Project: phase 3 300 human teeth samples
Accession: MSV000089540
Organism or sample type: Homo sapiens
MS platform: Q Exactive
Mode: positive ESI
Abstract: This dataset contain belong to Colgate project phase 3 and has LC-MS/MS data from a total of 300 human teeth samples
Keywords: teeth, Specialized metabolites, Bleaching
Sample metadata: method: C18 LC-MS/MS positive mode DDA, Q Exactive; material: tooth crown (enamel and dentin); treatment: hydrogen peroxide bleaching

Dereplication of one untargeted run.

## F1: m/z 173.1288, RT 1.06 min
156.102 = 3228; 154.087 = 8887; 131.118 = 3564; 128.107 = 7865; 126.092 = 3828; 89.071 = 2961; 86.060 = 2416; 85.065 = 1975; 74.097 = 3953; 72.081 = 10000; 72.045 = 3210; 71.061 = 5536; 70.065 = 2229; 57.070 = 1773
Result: Ion formula C8H17N2O2+; adduct and structure open. Estimated probability 1.00.
Peaks:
57.070 = C4H9+
70.065 = C4H8N+
71.061 = C3H7N2+
72.045 = C3H6NO+
72.081 = C4H10N+
74.097 = C4H12N+ (C4H5NO2 lost)
85.065 = C5H9O+ (C3H8N2O lost)
86.060 = C4H8NO+ (C4H9NO lost)
89.071 = C3H9N2O+ (C5H8O lost)
126.092 = C7H12NO+ (CH5NO lost)
128.107 = C7H14NO+ (CH3NO lost)
131.118 = C6H15N2O+ (C2H2O lost)
156.102 = C8H14NO2+ (NH3 lost)

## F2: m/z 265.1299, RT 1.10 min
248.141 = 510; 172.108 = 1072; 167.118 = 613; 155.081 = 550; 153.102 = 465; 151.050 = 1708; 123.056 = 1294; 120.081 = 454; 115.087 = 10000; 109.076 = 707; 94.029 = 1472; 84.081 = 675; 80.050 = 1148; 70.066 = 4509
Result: C12H17N4O3+; most likely C12H16N4O3 as [M+H]+. No structure assigned. Class: Carboxylic acids and derivatives. Estimated probability 0.94.
Peaks:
70.066 = C4H8N+
80.050 = C5H6N+
84.081 = C5H10N+
94.029 = C5H4NO+
109.076 = C6H9N2+
115.087 = C5H11N2O+
120.081 = C8H10N+
123.056 = C6H7N2O+
151.050 = C7H7N2O2+
153.102 = C8H13N2O+
155.081 = C7H11N2O2+
167.118 = C9H15N2O+ (C3H2N2O2 lost)
172.108 = C7H14N3O2+ (C5H3NO lost)

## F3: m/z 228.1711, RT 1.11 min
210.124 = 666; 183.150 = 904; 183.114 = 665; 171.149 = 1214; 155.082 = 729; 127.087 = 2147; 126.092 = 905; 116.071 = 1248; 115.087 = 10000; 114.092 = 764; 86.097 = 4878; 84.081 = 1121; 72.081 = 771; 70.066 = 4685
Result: Ion formula C11H22N3O2+; adduct and structure open. Estimated probability 0.97.
Peaks:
70.066 = C4H8N+
72.081 = C4H10N+
84.081 = C5H10N+
86.097 = C5H12N+
114.092 = C6H12NO+
115.087 = C5H11N2O+
116.071 = C5H10NO2+
126.092 = C7H12NO+
127.087 = C6H11N2O+
155.082 = C7H11N2O2+ (C4H11N lost)
171.149 = C9H19N2O+ (C2H3NO lost)
183.114 = C9H15N2O2+ (C2H7N lost)
183.150 = C10H19N2O+ (CH3NO lost)

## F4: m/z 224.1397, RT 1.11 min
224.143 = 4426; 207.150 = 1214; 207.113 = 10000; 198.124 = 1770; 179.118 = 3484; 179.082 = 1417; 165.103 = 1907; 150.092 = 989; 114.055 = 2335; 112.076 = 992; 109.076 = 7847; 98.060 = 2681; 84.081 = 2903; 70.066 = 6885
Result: Ion formula C11H18N3O2+; adduct and structure open. Estimated probability 0.91.
Peaks:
70.066 = C4H8N+
84.081 = C5H10N+
98.060 = C5H8NO+
109.076 = C6H9N2+
112.076 = C6H10NO+
114.055 = C5H8NO2+
150.092 = C9H12NO+ (C2H6N2O lost)
165.103 = C9H13N2O+ (C2H5NO lost)
179.082 = C9H11N2O2+ (C2H7N lost)
179.118 = C10H15N2O+ (CH3NO lost)
198.124 = C9H16N3O2+ (C2H2 lost)
207.113 = C11H15N2O2+ (NH3 lost)

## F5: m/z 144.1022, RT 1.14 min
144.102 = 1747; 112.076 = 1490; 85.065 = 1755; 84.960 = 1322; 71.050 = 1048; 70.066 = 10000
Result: Ion formula C7H14NO2+; adduct and structure open. Estimated probability 0.95.
Peaks:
70.066 = C4H8N+ (C3H6O2 lost)
71.050 = C4H7O+ (C3H7NO lost)
85.065 = C5H9O+ (C2H5NO lost)
112.076 = C6H10NO+ (CH4O lost)
144.102 = precursor

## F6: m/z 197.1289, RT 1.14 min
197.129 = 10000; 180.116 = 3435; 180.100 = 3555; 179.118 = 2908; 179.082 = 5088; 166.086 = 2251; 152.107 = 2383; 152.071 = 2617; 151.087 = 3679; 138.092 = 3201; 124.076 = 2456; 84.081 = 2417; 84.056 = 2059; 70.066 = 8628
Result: Ion formula C10H17N2O2+; adduct and structure open. Estimated probability 0.99.
Peaks:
70.066 = C4H8N+
84.081 = C5H10N+
124.076 = C7H10NO+ (C3H7NO lost)
138.092 = C8H12NO+ (C2H5NO lost)
151.087 = C8H11N2O+ (C2H6O lost)
152.071 = C8H10NO2+ (C2H7N lost)
152.107 = C9H14NO+ (CH3NO lost)
166.086 = C9H12NO2+ (CH5N lost)
179.118 = C10H15N2O+ (H2O lost)
197.129 = precursor

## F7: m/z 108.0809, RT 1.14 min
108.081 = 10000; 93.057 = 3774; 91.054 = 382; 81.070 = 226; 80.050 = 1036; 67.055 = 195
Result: Ion formula C7H10N+; adduct and structure open. Estimated probability 1.00.
Peaks:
67.055 = C5H7+ (C2H3N lost)
80.050 = C5H6N+ (C2H4 lost)
81.070 = C6H9+ (HCN lost)
91.054 = C7H7+ (NH3 lost)
93.057 = C6H7N+•
108.081 = precursor

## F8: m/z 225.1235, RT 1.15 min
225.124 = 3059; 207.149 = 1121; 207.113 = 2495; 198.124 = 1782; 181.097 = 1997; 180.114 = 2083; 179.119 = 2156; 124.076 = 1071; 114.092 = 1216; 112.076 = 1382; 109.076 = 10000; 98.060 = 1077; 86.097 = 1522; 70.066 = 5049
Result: Ion formula C11H17N2O3+; adduct and structure open. Estimated probability 1.00.
Peaks:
70.066 = C4H8N+
86.097 = C5H12N+
98.060 = C5H8NO+
109.076 = C6H9N2+
112.076 = C6H10NO+
114.092 = C6H12NO+
124.076 = C7H10NO+
179.119 = C10H15N2O+ (CH2O2 lost)
181.097 = C9H13N2O2+ (C2H4O lost)
207.113 = C11H15N2O2+ (H2O lost)
225.124 = precursor

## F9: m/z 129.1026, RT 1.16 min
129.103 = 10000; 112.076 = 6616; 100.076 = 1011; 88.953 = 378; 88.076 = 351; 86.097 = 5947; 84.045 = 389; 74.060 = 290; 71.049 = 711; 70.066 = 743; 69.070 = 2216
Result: Ion formula C6H13N2O+; adduct and structure open. Estimated probability 1.00.
Peaks:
69.070 = C5H9+ (CH4N2O lost)
70.066 = C4H8N+ (C2H5NO lost)
71.049 = C4H7O+ (C2H6N2 lost)
74.060 = C3H8NO+ (C3H5N lost)
84.045 = C4H6NO+ (C2H7N lost)
86.097 = C5H12N+ (HNCO lost)
88.076 = C4H10NO+ (C2H3N lost)
100.076 = C5H10NO+ (CH3N lost)
112.076 = C6H10NO+ (NH3 lost)
129.103 = precursor

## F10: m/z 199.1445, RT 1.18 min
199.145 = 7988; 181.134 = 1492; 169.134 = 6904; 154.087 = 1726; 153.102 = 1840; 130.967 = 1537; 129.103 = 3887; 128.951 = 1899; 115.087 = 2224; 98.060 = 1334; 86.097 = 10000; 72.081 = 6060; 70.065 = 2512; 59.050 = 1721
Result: Tentative composition C10H19N2O2+. Estimated probability 0.88.
Peaks:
59.050 = C3H7O+
70.065 = C4H8N+
72.081 = C4H10N+
86.097 = C5H12N+
98.060 = C5H8NO+
115.087 = C5H11N2O+ (C5H8O lost)
129.103 = C6H13N2O+ (C4H6O lost)
153.102 = C8H13N2O+ (C2H6O lost)
154.087 = C8H12NO2+ (C2H7N lost)
169.134 = C9H17N2O+ (CH2O lost)
181.134 = C10H17N2O+ (H2O lost)
199.145 = precursor

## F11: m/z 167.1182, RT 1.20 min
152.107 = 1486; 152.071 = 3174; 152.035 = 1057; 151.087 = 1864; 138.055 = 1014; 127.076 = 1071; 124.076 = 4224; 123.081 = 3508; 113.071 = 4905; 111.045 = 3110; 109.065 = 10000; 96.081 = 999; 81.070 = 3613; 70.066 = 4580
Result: Ion formula C9H15N2O+; adduct and structure open. Estimated probability 0.98.
Peaks:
70.066 = C4H8N+ (C5H7NO lost)
81.070 = C6H9+ (C3H6N2O lost)
96.081 = C6H10N+ (C3H5NO lost)
109.065 = C7H9O+ (C2H6N2 lost)
113.071 = C5H9N2O+ (C4H6 lost)
123.081 = C8H11O+ (CH4N2 lost)
124.076 = C7H10NO+ (C2H5N lost)
151.087 = C8H11N2O+ (CH4 lost)

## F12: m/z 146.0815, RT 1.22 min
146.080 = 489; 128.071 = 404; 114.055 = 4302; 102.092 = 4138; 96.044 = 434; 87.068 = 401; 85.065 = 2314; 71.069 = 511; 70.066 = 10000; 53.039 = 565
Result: Ion formula C6H12NO3+; adduct and structure open. Estimated probability 1.00.
Peaks:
53.039 = C4H5+ (C2H7NO3 lost)
70.066 = C4H8N+ (C2H4O3 lost)
85.065 = C5H9O+ (CH3NO2 lost)
96.044 = C5H6NO+ (CH6O2 lost)
102.092 = C5H12NO+ (CO2 lost)
114.055 = C5H8NO2+ (CH4O lost)
128.071 = C6H10NO2+ (H2O lost)
146.080 = precursor

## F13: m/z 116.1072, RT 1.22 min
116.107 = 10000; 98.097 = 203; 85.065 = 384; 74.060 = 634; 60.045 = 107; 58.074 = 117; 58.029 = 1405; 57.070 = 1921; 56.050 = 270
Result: Ion formula C6H14NO+; adduct and structure open. Estimated probability 1.00.
Peaks:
56.050 = C3H6N+ (C3H8O lost)
57.070 = C4H9+ (C2H5NO lost)
58.029 = C2H4NO+ (C4H10 lost)
60.045 = C2H6NO+ (C4H8 lost)
74.060 = C3H8NO+ (C3H6 lost)
85.065 = C5H9O+ (CH5N lost)
98.097 = C6H12N+ (H2O lost)
116.107 = precursor

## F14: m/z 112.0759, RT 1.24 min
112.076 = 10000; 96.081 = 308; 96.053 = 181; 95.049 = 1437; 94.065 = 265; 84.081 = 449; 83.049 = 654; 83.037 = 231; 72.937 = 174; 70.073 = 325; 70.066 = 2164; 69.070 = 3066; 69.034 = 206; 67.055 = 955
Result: Ion formula C6H10NO+; adduct and structure open. Estimated probability 1.00.
Peaks:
67.055 = C5H7+ (CH3NO lost)
69.034 = C4H5O+ (C2H5N lost)
69.070 = C5H9+ (HNCO lost)
70.066 = C4H8N+ (C2H2O lost)
83.049 = C5H7O+ (CH3N lost)
84.081 = C5H10N+ (CO lost)
94.065 = C6H8N+ (H2O lost)
95.049 = C6H7O+ (NH3 lost)
112.076 = precursor

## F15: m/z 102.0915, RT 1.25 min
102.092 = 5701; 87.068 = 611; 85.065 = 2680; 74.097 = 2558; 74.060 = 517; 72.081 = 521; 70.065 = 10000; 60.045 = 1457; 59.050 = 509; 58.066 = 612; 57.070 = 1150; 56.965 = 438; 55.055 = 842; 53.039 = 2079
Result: Ion formula C5H12NO+; adduct and structure open. Estimated probability 1.00.
Peaks:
53.039 = C4H5+ (CH7NO lost)
55.055 = C4H7+ (CH5NO lost)
57.070 = C4H9+ (CH3NO lost)
58.066 = C3H8N+ (C2H4O lost)
59.050 = C3H7O+ (C2H5N lost)
60.045 = C2H6NO+ (C3H6 lost)
70.065 = C4H8N+ (CH4O lost)
72.081 = C4H10N+ (CH2O lost)
74.060 = C3H8NO+ (C2H4 lost)
74.097 = C4H12N+ (CO lost)
85.065 = C5H9O+ (NH3 lost)
102.092 = precursor

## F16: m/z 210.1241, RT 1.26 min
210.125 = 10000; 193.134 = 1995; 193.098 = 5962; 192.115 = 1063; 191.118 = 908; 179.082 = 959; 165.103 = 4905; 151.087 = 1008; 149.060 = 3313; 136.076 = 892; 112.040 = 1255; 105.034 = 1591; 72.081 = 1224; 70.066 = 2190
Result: Ion formula C10H16N3O2+; adduct and structure open. Estimated probability 0.97.
Peaks:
70.066 = C4H8N+
72.081 = C4H10N+
105.034 = C7H5O+
112.040 = C5H6NO2+ (C5H10N2 lost)
136.076 = C8H10NO+ (C2H6N2O lost)
149.060 = C9H9O2+ (CH7N3 lost)
151.087 = C8H11N2O+ (C2H5NO lost)
165.103 = C9H13N2O+ (CH3NO lost)
179.082 = C9H11N2O2+ (CH5N lost)
193.098 = C10H13N2O2+ (NH3 lost)
210.125 = precursor

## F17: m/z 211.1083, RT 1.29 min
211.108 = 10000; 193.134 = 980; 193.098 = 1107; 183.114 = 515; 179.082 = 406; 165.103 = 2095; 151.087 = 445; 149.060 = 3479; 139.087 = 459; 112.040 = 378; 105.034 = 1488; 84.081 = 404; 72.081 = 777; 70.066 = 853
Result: C10H15N2O3+; most likely C10H14N2O3 as [M+H]+. No structure assigned. Estimated probability 0.71.
Peaks:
70.066 = C4H8N+
72.081 = C4H10N+
84.081 = C5H10N+
105.034 = C7H5O+
112.040 = C5H6NO2+ (C5H9NO lost)
139.087 = C7H11N2O+ (C3H4O2 lost)
149.060 = C9H9O2+ (CH6N2O lost)
151.087 = C8H11N2O+ (C2H4O2 lost)
165.103 = C9H13N2O+ (CH2O2 lost)
179.082 = C9H11N2O2+ (CH4O lost)
183.114 = C9H15N2O2+ (CO lost)
193.098 = C10H13N2O2+ (H2O lost)
211.108 = precursor

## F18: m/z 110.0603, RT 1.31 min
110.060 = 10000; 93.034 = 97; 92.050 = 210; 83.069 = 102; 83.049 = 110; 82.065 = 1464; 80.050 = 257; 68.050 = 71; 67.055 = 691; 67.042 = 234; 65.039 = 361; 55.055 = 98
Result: Ion formula C6H8NO+; adduct and structure open. Estimated probability 1.00.
Peaks:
55.055 = C4H7+ (C2HNO lost)
65.039 = C5H5+ (CH3NO lost)
67.055 = C5H7+ (HNCO lost)
68.050 = C4H6N+ (C2H2O lost)
80.050 = C5H6N+ (CH2O lost)
82.065 = C5H8N+ (CO lost)
83.049 = C5H7O+ (HCN lost)
92.050 = C6H6N+ (H2O lost)
93.034 = C6H5O+ (NH3 lost)
110.060 = precursor

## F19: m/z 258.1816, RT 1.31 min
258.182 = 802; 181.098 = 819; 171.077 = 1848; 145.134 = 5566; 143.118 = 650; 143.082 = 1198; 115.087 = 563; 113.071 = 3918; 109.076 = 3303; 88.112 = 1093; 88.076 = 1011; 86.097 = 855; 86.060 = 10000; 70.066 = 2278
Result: C12H24N3O3+; most likely C12H23N3O3 as [M+H]+. No structure assigned. Class: Carboxylic acids and derivatives. Estimated probability 0.91.
Peaks:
70.066 = C4H8N+
86.060 = C4H8NO+
86.097 = C5H12N+
88.076 = C4H10NO+
88.112 = C5H14N+
109.076 = C6H9N2+
113.071 = C5H9N2O+
115.087 = C5H11N2O+
143.082 = C6H11N2O2+
143.118 = C7H15N2O+
145.134 = C7H17N2O+
171.077 = C7H11N2O3+ (C5H13N lost)
181.098 = C9H13N2O2+ (C3H11NO lost)
258.182 = precursor
Chance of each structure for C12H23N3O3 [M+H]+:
CC(C)CCNC(=O)CNC(=O)C1CC(O)CN1 (in silico), p=0.14
CCC(C)CNC(=O)CNC(=O)C1CC(O)CN1 (in silico), p=0.04
not listed, p=0.82

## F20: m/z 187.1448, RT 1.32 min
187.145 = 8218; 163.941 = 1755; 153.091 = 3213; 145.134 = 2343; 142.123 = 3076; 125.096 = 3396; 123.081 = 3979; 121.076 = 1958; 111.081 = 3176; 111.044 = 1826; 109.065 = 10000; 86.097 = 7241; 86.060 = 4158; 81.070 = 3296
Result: Ion formula C9H19N2O2+; adduct and structure open. Estimated probability 0.96.
Peaks:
81.070 = C6H9+
86.060 = C4H8NO+
86.097 = C5H12N+
109.065 = C7H9O+ (C2H10N2O lost)
111.081 = C7H11O+ (C2H8N2O lost)
121.076 = C7H9N2+ (C2H10O2 lost)
123.081 = C8H11O+ (CH8N2O lost)
125.096 = C8H13O+ (CH6N2O lost)
142.123 = C8H16NO+ (CH3NO lost)
145.134 = C7H17N2O+ (C2H2O lost)
187.145 = precursor

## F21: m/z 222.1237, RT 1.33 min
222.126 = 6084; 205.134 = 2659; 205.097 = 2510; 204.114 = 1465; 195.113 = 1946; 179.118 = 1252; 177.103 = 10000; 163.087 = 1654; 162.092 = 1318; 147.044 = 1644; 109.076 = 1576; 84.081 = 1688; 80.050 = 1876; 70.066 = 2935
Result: No annotation.

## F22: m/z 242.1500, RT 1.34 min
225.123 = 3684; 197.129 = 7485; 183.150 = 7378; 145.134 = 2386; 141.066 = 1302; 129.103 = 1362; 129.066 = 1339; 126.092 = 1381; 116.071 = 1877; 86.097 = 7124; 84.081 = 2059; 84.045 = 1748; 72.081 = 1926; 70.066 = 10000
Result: Ion formula C11H20N3O3+; adduct and structure open. Class: Carboxylic acids and derivatives. Estimated probability 0.98.
Peaks:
70.066 = C4H8N+
72.081 = C4H10N+
84.045 = C4H6NO+
84.081 = C5H10N+
86.097 = C5H12N+
116.071 = C5H10NO2+
126.092 = C7H12NO+
129.066 = C5H9N2O2+
129.103 = C6H13N2O+
141.066 = C6H9N2O2+
145.134 = C7H17N2O+ (C4H3NO2 lost)
183.150 = C10H19N2O+ (CHNO2 lost)
197.129 = C10H17N2O2+ (CH3NO lost)
225.123 = C11H17N2O3+ (NH3 lost)
Chance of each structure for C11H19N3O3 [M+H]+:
CC(C)CC1NC(=O)C(CCC(N)=O)NC1=O, p=0.12
not listed, p=0.88

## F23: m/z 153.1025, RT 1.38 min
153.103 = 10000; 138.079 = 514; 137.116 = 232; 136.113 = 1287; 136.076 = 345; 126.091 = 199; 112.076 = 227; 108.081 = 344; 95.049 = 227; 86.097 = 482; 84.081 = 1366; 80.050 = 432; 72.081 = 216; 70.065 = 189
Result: C8H13N2O+; most likely C8H12N2O as [M+H]+. No structure assigned. Estimated probability 0.94.
Peaks:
70.065 = C4H8N+ (C4H5NO lost)
72.081 = C4H10N+ (C4H3NO lost)
80.050 = C5H6N+ (C3H7NO lost)
84.081 = C5H10N+ (C3H3NO lost)
86.097 = C5H12N+ (C3HNO lost)
95.049 = C6H7O+ (C2H6N2 lost)
108.081 = C7H10N+ (CH3NO lost)
112.076 = C6H10NO+ (C2H3N lost)
126.091 = C7H12NO+ (HCN lost)
136.076 = C8H10NO+ (NH3 lost)
138.079 = C7H10N2O+•
153.103 = precursor

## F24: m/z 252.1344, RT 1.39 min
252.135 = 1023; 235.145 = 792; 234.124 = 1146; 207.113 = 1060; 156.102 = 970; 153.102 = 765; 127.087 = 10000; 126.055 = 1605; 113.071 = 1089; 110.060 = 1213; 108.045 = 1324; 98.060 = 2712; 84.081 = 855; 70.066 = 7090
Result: C12H18N3O3+; most likely C12H17N3O3 as [M+H]+. No structure assigned. Estimated probability 0.86.
Peaks:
70.066 = C4H8N+
84.081 = C5H10N+
98.060 = C5H8NO+
108.045 = C6H6NO+
110.060 = C6H8NO+
113.071 = C5H9N2O+
126.055 = C6H8NO2+
127.087 = C6H11N2O+
153.102 = C8H13N2O+ (C4H5NO2 lost)
156.102 = C8H14NO2+ (C4H4N2O lost)
207.113 = C11H15N2O2+ (CH3NO lost)
234.124 = C12H16N3O2+ (H2O lost)
252.135 = precursor

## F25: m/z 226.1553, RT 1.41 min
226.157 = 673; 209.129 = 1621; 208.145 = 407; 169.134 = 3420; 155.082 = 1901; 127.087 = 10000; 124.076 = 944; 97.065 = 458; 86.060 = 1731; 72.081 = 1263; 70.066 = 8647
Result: C11H20N3O2+; most likely C11H19N3O2 as [M+H]+. No structure assigned. Class: Carboxylic acids and derivatives. Estimated probability 0.95.
Peaks:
70.066 = C4H8N+
72.081 = C4H10N+
86.060 = C4H8NO+
97.065 = C6H9O+
124.076 = C7H10NO+
127.087 = C6H11N2O+ (C5H9NO lost)
155.082 = C7H11N2O2+ (C4H9N lost)
169.134 = C9H17N2O+ (C2H3NO lost)
208.145 = C11H18N3O+ (H2O lost)
209.129 = C11H17N2O2+ (NH3 lost)
226.157 = precursor
Chance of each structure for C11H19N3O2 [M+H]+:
NCC(=O)N1CCCC1C(=O)N1CCCC1 (in silico), p=0.19
not listed, p=0.81

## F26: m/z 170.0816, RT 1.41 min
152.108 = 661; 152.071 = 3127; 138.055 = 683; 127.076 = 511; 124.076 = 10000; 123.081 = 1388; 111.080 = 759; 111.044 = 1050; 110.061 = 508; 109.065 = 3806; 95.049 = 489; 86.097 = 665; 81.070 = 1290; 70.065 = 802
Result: Ion formula C8H12NO3+; adduct and structure open. Estimated probability 1.00.
Peaks:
70.065 = C4H8N+
81.070 = C6H9+ (C2H3NO3 lost)
86.097 = C5H12N+ (C3O3 lost)
95.049 = C6H7O+ (C2H5NO2 lost)
109.065 = C7H9O+ (CH3NO2 lost)
110.061 = C6H8NO+ (C2H4O2 lost)
111.044 = C6H7O2+ (C2H5NO lost)
111.080 = C7H11O+ (CHNO2 lost)
124.076 = C7H10NO+ (CH2O2 lost)
127.076 = C7H11O2+ (HNCO lost)
138.055 = C7H8NO2+ (CH4O lost)
152.071 = C8H10NO2+ (H2O lost)

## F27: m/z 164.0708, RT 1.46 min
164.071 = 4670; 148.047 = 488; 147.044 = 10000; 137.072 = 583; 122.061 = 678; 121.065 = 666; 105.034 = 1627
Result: Ion formula C9H10NO2+; adduct and structure open. Estimated probability 1.00.
Peaks:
105.034 = C7H5O+ (C2H5NO lost)
121.065 = C8H9O+ (HNCO lost)
122.061 = C7H8NO+ (C2H2O lost)
147.044 = C9H7O2+ (NH3 lost)
164.071 = precursor

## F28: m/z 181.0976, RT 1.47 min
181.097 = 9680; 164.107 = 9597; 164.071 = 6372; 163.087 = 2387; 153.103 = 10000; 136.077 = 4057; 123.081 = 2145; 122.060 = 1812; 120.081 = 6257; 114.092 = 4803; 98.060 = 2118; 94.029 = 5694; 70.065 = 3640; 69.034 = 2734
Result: Ion formula C9H13N2O2+; adduct and structure open. Estimated probability 0.99.
Peaks:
69.034 = C4H5O+
70.065 = C4H8N+
94.029 = C5H4NO+ (C4H9NO lost)
98.060 = C5H8NO+ (C4H5NO lost)
114.092 = C6H12NO+ (C3HNO lost)
120.081 = C8H10N+ (CH3NO2 lost)
122.060 = C7H8NO+ (C2H5NO lost)
123.081 = C8H11O+ (CH2N2O lost)
136.077 = C8H10NO+ (CH3NO lost)
153.103 = C8H13N2O+ (CO lost)
163.087 = C9H11N2O+ (H2O lost)
164.071 = C9H10NO2+ (NH3 lost)
181.097 = precursor

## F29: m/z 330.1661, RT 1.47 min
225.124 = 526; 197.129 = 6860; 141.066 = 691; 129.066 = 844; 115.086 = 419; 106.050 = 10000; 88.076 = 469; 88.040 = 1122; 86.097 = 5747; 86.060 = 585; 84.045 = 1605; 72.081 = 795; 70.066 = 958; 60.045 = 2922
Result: Ion formula C14H24N3O6+; adduct and structure open. Class: Carboxylic acids and derivatives. Estimated probability 1.00.
Peaks:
60.045 = C2H6NO+
70.066 = C4H8N+
72.081 = C4H10N+
84.045 = C4H6NO+
86.060 = C4H8NO+
86.097 = C5H12N+
88.040 = C3H6NO2+
88.076 = C4H10NO+
106.050 = C3H8NO3+
115.086 = C5H11N2O+
129.066 = C5H9N2O2+
141.066 = C6H9N2O2+
197.129 = C10H17N2O2+
225.124 = C11H17N2O3+
Chance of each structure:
Glu-Leu-Ser, CC(C)CC(NC(=O)C(N)CCC(=O)O)C(=O)NC(CO)C(=O)O as [M+H-H2O]+, p=0.12
CC(C)CC(NC(=O)C1CCC(=O)N1)C(=O)NC(CO)C(=O)O as [M+H]+ (in silico), p=0.07
Glu-Ile-Ser, CCC(C)C(NC(=O)C(N)CCC(=O)O)C(=O)NC(CO)C(=O)O as [M+H-H2O]+, p=0.04
not listed, p=0.77

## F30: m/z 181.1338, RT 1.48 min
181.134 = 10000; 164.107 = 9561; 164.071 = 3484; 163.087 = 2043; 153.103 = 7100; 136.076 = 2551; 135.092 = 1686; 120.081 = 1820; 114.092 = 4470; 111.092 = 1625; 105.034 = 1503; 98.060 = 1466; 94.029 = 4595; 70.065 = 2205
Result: C10H17N2O+; most likely C10H16N2O as [M+H]+. No structure assigned. Estimated probability 0.72.
Peaks:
70.065 = C4H8N+
94.029 = C5H4NO+ (C5H13N lost)
98.060 = C5H8NO+ (C5H9N lost)
111.092 = C6H11N2+ (C4H6O lost)
114.092 = C6H12NO+ (C4H5N lost)
120.081 = C8H10N+ (C2H7NO lost)
135.092 = C8H11N2+ (C2H6O lost)
136.076 = C8H10NO+ (C2H7N lost)
153.103 = C8H13N2O+ (C2H4 lost)
164.107 = C10H14NO+ (NH3 lost)
181.134 = precursor
